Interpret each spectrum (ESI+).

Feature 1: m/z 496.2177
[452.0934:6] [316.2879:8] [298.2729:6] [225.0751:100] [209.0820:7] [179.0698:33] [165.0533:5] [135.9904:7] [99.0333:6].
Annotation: Likely formula C24H30O10 ([M+NH4]+, ion C24H34NO10+). Observed at 530 s.
Annotated peaks: 165.0533 = C9H9O3+ | 179.0698 = C10H11O3+ | 225.0751 = C11H13O5+

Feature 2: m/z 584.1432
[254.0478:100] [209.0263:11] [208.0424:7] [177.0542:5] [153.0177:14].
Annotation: Not annotated. Observed at 531 s.

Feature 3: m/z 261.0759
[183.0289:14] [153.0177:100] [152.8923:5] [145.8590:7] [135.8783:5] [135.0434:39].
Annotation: Likely formula C14H12O5 ([M+H]+, ion C14H13O5+). Observed at 543 s.
Possible structures for C14H12O5 [M+H]+ (probability): (4-methoxyphenyl)-(2,3,4-trihydroxyphenyl)methanone, COc1ccc(C(=O)c2ccc(O)c(O)c2O)cc1 (13%) | (4-methoxyphenyl)-(2,4,6-trihydroxyphenyl)methanone, COc1ccc(C(=O)c2c(O)cc(O)cc2O)cc1 (7%) | (3-methoxyphenyl)-(2,4,6-trihydroxyphenyl)methanone, COc1cccc(C(=O)c2c(O)cc(O)cc2O)c1 (5%) | other (75%)
Annotated peaks: 135.0434 = C8H7O2+ | 153.0177 = C7H5O4+ | 183.0289 = C8H7O5+ (C6H6 lost)

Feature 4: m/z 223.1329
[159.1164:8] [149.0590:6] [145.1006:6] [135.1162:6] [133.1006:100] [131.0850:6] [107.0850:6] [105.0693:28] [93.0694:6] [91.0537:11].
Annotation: The ion is C13H19O3+. Observed at 546 s.
Annotated peaks: 91.0537 = C7H7+ | 93.0694 = C7H9+ | 105.0693 = C8H9+ | 107.0850 = C8H11+ | 131.0850 = C10H11+ (C3H8O3 lost) | 133.1006 = C10H13+ (C3H6O3 lost) | 135.1162 = C10H15+ (C3H4O3 lost) | 145.1006 = C11H13+ (C2H6O3 lost) | 149.0590 = C9H9O2+ (C4H10O lost) | 159.1164 = C12H15+ (CH2O2 + H2O lost)

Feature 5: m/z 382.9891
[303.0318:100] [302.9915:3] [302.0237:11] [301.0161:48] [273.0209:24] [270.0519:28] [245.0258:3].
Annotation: Likely formula C15H10O8S2 ([M+H]+, ion C15H11O8S2+). Observed at 547 s.
Annotated peaks: 270.0519 = C15H10O5+• | 273.0209 = C14H9O4S+ | 301.0161 = C15H9O5S+ (H2O3S lost) | 302.0237 = C15H10O5S+• | 303.0318 = C15H11O5S+ (SO3 lost)

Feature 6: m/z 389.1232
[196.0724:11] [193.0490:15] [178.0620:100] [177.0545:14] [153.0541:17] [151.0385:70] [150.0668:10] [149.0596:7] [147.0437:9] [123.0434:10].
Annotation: Likely formula C20H20O8 ([M+H]+, ion C20H21O8+). Observed at 552 s.
Possible structures for C20H20O8 [M+H]+ (probability): COc1cc(C2Oc3cc(C=CC=O)cc(OC)c3OC2CO)cc(O)c1O (22%) | other (78%)
Annotated peaks: 123.0434 = C7H7O2+ | 147.0437 = C9H7O2+ | 149.0596 = C9H9O2+ | 151.0385 = C8H7O3+ | 153.0541 = C8H9O3+ | 177.0545 = C10H9O3+ | 178.0620 = C10H10O3+• | 193.0490 = C10H9O4+ | 196.0724 = C10H12O4+•

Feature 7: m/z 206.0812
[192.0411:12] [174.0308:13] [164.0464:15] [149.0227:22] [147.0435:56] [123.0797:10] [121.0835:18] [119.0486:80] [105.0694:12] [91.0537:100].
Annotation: The ion is C11H12NO3+. Class: Cinnamic acids and derivatives. Observed at 556 s.
Annotated peaks: 91.0537 = C7H7+ | 105.0694 = C8H9+ | 119.0486 = C8H7O+ (C3H5NO2 lost) | 123.0797 = C8H11O+ (C3HNO2 lost) | 147.0435 = C9H7O2+ (C2H5NO lost) | 149.0227 = C8H5O3+ (C3H7N lost) | 164.0464 = C9H8O3+• | 174.0308 = C10H6O3+•

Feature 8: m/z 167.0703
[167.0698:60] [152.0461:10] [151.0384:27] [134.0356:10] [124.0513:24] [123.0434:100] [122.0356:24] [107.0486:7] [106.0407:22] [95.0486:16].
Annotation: The ion is C9H11O3+. Observed at 565 s.
Annotated peaks: 95.0486 = C6H7O+ (C3H4O2 lost) | 106.0407 = C7H6O+• | 107.0486 = C7H7O+ (C2H4O2 lost) | 122.0356 = C7H6O2+• | 123.0434 = C7H7O2+ (C2H4O lost) | 124.0513 = C7H8O2+• | 134.0356 = C8H6O2+• | 151.0384 = C8H7O3+ (CH4 lost) | 152.0461 = C8H8O3+• | 167.0698 = C9H11O3+ (precursor)

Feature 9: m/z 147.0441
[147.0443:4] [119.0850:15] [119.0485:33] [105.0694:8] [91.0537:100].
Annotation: The ion is C9H7O2+. May be an in-source fragment. Observed at 567 s.
Annotated peaks: 91.0537 = C7H7+ (C2O2 lost) | 119.0485 = C8H7O+ (CO lost) | 147.0443 = C9H7O2+ (precursor)

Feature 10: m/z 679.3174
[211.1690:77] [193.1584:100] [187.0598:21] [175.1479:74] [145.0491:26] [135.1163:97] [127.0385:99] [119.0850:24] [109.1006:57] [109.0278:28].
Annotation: Likely formula C31H50O16 ([M+H]+, ion C31H51O16+). Observed at 568 s.
Annotated peaks: 109.0278 = C6H5O2+ | 109.1006 = C8H13+ | 119.0850 = C9H11+ | 127.0385 = C6H7O3+ | 135.1163 = C10H15+ | 145.0491 = C6H9O4+ | 175.1479 = C13H19+ | 187.0598 = C8H11O5+ | 193.1584 = C13H21O+ | 211.1690 = C13H23O2+

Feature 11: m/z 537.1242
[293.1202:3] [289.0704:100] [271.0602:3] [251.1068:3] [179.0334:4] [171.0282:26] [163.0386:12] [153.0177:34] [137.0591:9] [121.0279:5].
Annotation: Likely formula C24H24O14 ([M+H]+, ion C24H25O14+). Observed at 586 s.
Possible structures for C24H24O14 [M+H]+ (probability): O=C(O)CC(=O)OCC1OC(Oc2cc(O)c3c(c2)OC(c2ccc(O)c(O)c2)CC3=O)C(O)C(O)C1O (45%) | O=C(O)CC(=O)OCC1OC(Oc2ccc3c(c2O)OC(c2ccc(O)c(O)c2)CC3=O)C(O)C(O)C1O (in silico) (5%) | O=C(O)CC(=O)OCC1OC(Oc2ccc(C3CC(=O)c4c(O)cc(O)cc4O3)cc2O)C(O)C(O)C1O (in silico) (3%) | other (47%)
Annotated peaks: 121.0279 = C7H5O2+ | 137.0591 = C8H9O2+ | 153.0177 = C7H5O4+ | 163.0386 = C9H7O3+ | 171.0282 = C7H7O5+ | 179.0334 = C9H7O4+ | 289.0704 = C15H13O6+

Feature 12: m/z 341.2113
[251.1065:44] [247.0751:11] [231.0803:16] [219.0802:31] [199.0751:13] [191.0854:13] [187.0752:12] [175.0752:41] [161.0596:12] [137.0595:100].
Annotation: The ion is C22H29O3+. Observed at 595 s.
Annotated peaks: 137.0595 = C8H9O2+ | 161.0596 = C10H9O2+ | 175.0752 = C11H11O2+ | 187.0752 = C12H11O2+ | 199.0751 = C13H11O2+

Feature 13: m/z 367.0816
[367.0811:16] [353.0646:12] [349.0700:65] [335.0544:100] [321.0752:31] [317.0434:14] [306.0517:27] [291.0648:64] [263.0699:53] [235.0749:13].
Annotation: Likely formula C20H14O7 ([M+H]+, ion C20H15O7+). Observed at 596 s.
Annotated peaks: 235.0749 = C16H11O2+ | 263.0699 = C17H11O3+ | 291.0648 = C18H11O4+ (C2H4O3 lost) | 306.0517 = C18H10O5+• | 321.0752 = C19H13O5+ (CH2O2 lost) | 335.0544 = C19H11O6+ (CH4O lost) | 349.0700 = C20H13O6+ (H2O lost) | 353.0646 = C19H13O7+ (CH2 lost) | 367.0811 = C20H15O7+ (precursor)

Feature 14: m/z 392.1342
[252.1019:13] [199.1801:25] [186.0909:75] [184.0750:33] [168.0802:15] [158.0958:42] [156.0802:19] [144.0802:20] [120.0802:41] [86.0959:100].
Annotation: Best formula C19H21NO8 as [M+H]+; not identified further. Observed at 598 s.
Annotated peaks: 86.0959 = C5H12N+ | 120.0802 = C8H10N+ | 144.0802 = C10H10N+ | 156.0802 = C11H10N+ | 158.0958 = C11H12N+ | 168.0802 = C12H10N+ | 184.0750 = C12H10NO+ | 186.0909 = C12H12NO+ | 252.1019 = C16H14NO2+

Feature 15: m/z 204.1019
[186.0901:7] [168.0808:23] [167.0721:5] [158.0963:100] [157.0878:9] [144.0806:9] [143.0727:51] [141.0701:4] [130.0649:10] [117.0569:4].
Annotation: The ion is C12H14NO2+. Observed at 599 s.
Annotated peaks: 130.0649 = C9H8N+ (C3H6O2 lost) | 141.0701 = C11H9+ (CH5NO2 lost) | 143.0727 = C10H9N+• | 144.0806 = C10H10N+ (C2H4O2 lost) | 158.0963 = C11H12N+ (CH2O2 lost) | 168.0808 = C12H10N+ (2 H2O lost) | 186.0901 = C12H12NO+ (H2O lost)

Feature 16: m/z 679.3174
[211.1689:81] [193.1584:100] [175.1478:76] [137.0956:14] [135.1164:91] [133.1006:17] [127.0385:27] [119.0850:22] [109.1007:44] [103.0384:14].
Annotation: Likely formula C31H50O16 ([M+H]+, ion C31H51O16+). Observed at 600 s.
Annotated peaks: 103.0384 = C4H7O3+ | 109.1007 = C8H13+ | 119.0850 = C9H11+ | 127.0385 = C6H7O3+ | 133.1006 = C10H13+ | 135.1164 = C10H15+ | 137.0956 = C9H13O+ | 175.1478 = C13H19+ | 193.1584 = C13H21O+ | 211.1689 = C13H23O2+

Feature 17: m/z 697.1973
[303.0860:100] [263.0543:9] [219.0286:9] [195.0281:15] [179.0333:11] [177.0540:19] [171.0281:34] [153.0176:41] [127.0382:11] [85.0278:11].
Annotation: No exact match. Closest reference: Hesperidin, COc1ccc(C2CC(=O)c3c(O)cc(OC4OC(COC5OC(C)C(O)C(O)C5O)C(O)C(O)C4O)cc3O2)cc1O ([M+H]+ 611.1970), shifted by +86.0004 (+C3H2O3). So [M+H]+ of C31H36O18. The scaffold is a hypothesis. Observed at 607 s.
Annotated peaks: 85.0278 = C4H5O2+ | 153.0176 = C7H5O4+ | 171.0281 = C7H7O5+ | 177.0540 = C10H9O3+ | 179.0333 = C9H7O4+ | 195.0281 = C9H7O5+ | 219.0286 = C11H7O5+ | 263.0543 = C13H11O6+ | 303.0860 = C16H15O6+

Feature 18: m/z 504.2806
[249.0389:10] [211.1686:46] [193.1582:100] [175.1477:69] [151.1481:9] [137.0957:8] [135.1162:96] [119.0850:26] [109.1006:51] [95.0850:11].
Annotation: Likely formula C24H38O10 ([M+NH4]+, ion C24H42NO10+). Class: Fatty Acyls. Observed at 611 s.
Annotated peaks: 95.0850 = C7H11+ | 109.1006 = C8H13+ | 119.0850 = C9H11+ | 135.1162 = C10H15+ | 137.0957 = C9H13O+ | 151.1481 = C11H19+ | 175.1477 = C13H19+ | 193.1582 = C13H21O+ | 211.1686 = C13H23O2+ | 249.0389 = C12H9O6+

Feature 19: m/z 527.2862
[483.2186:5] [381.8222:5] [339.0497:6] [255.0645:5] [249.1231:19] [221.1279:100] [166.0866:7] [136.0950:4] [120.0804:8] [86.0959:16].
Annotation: Likely formula C28H38N4O6 ([M+H]+, ion C28H39N4O6+). Observed at 613 s.
Possible structures for C28H38N4O6 [M+H]+ (probability): CC(C)CC(NC(=O)C(Cc1ccccc1)NC(=O)C(N)C(C)O)C(=O)NC(Cc1ccccc1)C(=O)O (in silico) (9%) | CCC(C)C(NC(=O)C(Cc1ccccc1)NC(=O)C(N)C(C)O)C(=O)NC(Cc1ccccc1)C(=O)O (in silico) (8%) | other (83%)
Annotated peaks: 86.0959 = C5H12N+ | 120.0804 = C8H10N+ | 166.0866 = C9H12NO2+ | 221.1279 = C12H17N2O2+ | 249.1231 = C13H17N2O3+ | 255.0645 = C15H11O4+

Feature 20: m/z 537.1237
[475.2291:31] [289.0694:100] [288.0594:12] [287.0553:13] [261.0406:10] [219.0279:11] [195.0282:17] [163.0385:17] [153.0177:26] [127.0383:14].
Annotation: Likely formula C24H24O14 ([M+H]+, ion C24H25O14+). Class: Flavonoids. Observed at 615 s.
Possible structures for C24H24O14 [M+H]+ (probability): O=C(O)CC(=O)OCC1OC(Oc2cc(O)c3c(c2)OC(c2ccc(O)c(O)c2)CC3=O)C(O)C(O)C1O (48%) | other (52%)
Annotated peaks: 127.0383 = C6H7O3+ | 153.0177 = C7H5O4+ | 163.0385 = C9H7O3+ | 195.0282 = C9H7O5+ | 219.0279 = C11H7O5+ | 289.0694 = C15H13O6+

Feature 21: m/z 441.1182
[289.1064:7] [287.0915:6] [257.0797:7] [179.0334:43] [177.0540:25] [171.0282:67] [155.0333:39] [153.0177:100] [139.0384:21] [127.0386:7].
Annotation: The ion is C23H21O9+. Observed at 629 s.
Annotated peaks: 127.0386 = C6H7O3+ | 139.0384 = C7H7O3+ | 153.0177 = C7H5O4+ | 155.0333 = C7H7O4+ | 171.0282 = C7H7O5+ | 177.0540 = C10H9O3+ | 179.0334 = C9H7O4+ | 257.0797 = C15H13O4+ | 289.1064 = C16H17O5+

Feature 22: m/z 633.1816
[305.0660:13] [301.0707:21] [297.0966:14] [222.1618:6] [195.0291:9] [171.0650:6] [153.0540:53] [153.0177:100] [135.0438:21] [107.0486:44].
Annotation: Likely formula C30H32O15 ([M+H]+, ion C30H33O15+). Observed at 635 s.
Annotated peaks: 107.0486 = C7H7O+ | 135.0438 = C8H7O2+ | 153.0177 = C7H5O4+ | 153.0540 = C8H9O3+ | 171.0650 = C8H11O4+ | 297.0966 = C14H17O7+

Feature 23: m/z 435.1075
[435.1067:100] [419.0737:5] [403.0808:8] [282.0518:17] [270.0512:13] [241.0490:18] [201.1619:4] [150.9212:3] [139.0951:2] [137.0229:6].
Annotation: Ion C24H19O8+; neutral C24H18O8, RDBE 16; structure open. Observed at 647 s.
Annotated peaks: 137.0229 = C7H5O3+ | 241.0490 = C14H9O4+ | 270.0512 = C15H10O5+• | 282.0518 = C16H10O5+• | 403.0808 = C23H15O7+ (CH4O lost) | 419.0737 = C23H15O8+ (CH4 lost) | 435.1067 = C24H19O8+ (precursor)

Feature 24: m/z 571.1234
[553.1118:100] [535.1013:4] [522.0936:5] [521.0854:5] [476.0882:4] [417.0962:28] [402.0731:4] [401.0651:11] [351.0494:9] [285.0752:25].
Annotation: Likely formula C31H22O11 ([M+H]+, ion C31H23O11+). Observed at 647 s.
Annotated peaks: 285.0752 = C16H13O5+ | 351.0494 = C19H11O7+ | 401.0651 = C23H13O7+ | 417.0962 = C24H17O7+ | 521.0854 = C30H17O9+ (CH6O2 lost) | 535.1013 = C31H19O9+ (2 H2O lost) | 553.1118 = C31H21O10+ (H2O lost)

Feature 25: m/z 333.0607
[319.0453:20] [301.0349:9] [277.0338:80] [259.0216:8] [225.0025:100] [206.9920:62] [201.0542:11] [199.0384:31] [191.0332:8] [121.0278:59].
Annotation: The ion is C16H13O8+. Observed at 651 s.
Annotated peaks: 121.0278 = C7H5O2+ | 191.0332 = C10H7O4+ | 199.0384 = C12H7O3+ | 201.0542 = C12H9O3+ | 225.0025 = C9H5O7+ | 277.0338 = C13H9O7+ (C3H4O lost)

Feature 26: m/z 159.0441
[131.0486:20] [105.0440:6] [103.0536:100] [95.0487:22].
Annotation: The ion is C10H7O2+. Observed at 653 s.
Annotated peaks: 103.0536 = C8H7+ (C2O2 lost) | 131.0486 = C9H7O+ (CO lost)

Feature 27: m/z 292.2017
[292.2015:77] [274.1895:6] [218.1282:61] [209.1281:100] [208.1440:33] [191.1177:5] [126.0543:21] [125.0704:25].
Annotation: Likely formula C16H25N3O2 ([M+H]+, ion C16H26N3O2+). Class: Organonitrogen compounds. Observed at 659 s.
Annotated peaks: 125.0704 = C6H9N2O+ | 126.0543 = C6H8NO2+ | 191.1177 = C11H15N2O+ | 208.1440 = C11H18N3O+ (C5H8O lost) | 209.1281 = C11H17N2O2+ (C5H9N lost) | 218.1282 = C12H16N3O+ (C4H10O lost) | 274.1895 = C16H24N3O+ (H2O lost) | 292.2015 = C16H26N3O2+ (precursor)

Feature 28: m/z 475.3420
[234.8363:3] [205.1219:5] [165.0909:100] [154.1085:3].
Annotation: The ion is C29H47O5+. Observed at 676 s.
Annotated peaks: 165.0909 = C10H13O2+ | 205.1219 = C13H17O2+

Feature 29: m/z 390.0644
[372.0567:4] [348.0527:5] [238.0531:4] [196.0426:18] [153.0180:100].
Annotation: Unknown. Observed at 677 s.

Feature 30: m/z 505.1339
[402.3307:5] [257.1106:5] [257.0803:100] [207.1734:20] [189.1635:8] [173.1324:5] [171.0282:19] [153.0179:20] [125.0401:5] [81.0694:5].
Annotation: Likely formula C24H24O12 ([M+H]+, ion C24H25O12+). Observed at 686 s.
Possible structures for C24H24O12 [M+H]+ (probability): O=C(O)CC(=O)OCC1OC(Oc2cc(O)c3c(c2)OC(c2ccccc2)CC3=O)C(O)C(O)C1O (in silico) (21%) | other (79%)
Annotated peaks: 81.0694 = C6H9+ | 153.0179 = C7H5O4+ | 171.0282 = C7H7O5+ | 173.1324 = C13H17+ | 257.0803 = C15H13O4+

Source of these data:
Mass spectrometer: Orbitrap Fusion
Method: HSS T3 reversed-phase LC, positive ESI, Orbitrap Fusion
Run type: pooled QC
Project: Sorghum Root Metabolomics
MassIVE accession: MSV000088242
